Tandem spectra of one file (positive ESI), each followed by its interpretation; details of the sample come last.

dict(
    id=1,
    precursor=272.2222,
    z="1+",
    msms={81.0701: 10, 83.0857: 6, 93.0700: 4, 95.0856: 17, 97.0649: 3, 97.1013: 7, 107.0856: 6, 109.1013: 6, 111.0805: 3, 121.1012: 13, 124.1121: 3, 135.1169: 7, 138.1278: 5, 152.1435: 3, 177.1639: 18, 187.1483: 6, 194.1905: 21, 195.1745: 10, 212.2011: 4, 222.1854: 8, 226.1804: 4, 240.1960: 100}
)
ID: Composition C15H30NO3+; not identified further. Estimated probability 1.00. tR 9.7 min.

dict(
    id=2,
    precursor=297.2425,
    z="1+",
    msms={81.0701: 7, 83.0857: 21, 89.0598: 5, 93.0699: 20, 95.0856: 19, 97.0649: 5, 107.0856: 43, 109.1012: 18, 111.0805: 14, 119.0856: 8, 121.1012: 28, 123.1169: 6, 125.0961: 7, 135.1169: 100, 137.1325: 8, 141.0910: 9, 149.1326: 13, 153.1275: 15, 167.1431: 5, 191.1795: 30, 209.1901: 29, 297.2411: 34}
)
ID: Composition C18H33O3+; not identified further. Estimated probability 1.00. tR 9.7 min.

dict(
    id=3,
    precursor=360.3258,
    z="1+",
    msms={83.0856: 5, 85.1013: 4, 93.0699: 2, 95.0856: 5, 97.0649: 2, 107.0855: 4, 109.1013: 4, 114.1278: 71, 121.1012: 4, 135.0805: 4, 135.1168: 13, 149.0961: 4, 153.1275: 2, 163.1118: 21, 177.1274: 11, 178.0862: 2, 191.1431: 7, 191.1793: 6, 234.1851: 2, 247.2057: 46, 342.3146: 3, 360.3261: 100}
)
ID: Composition C24H42NO+; not identified further. Estimated probability 0.94. tR 9.8 min.

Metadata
Source given for the study: environmental samples
Acquired on: Q Exactive
Preparation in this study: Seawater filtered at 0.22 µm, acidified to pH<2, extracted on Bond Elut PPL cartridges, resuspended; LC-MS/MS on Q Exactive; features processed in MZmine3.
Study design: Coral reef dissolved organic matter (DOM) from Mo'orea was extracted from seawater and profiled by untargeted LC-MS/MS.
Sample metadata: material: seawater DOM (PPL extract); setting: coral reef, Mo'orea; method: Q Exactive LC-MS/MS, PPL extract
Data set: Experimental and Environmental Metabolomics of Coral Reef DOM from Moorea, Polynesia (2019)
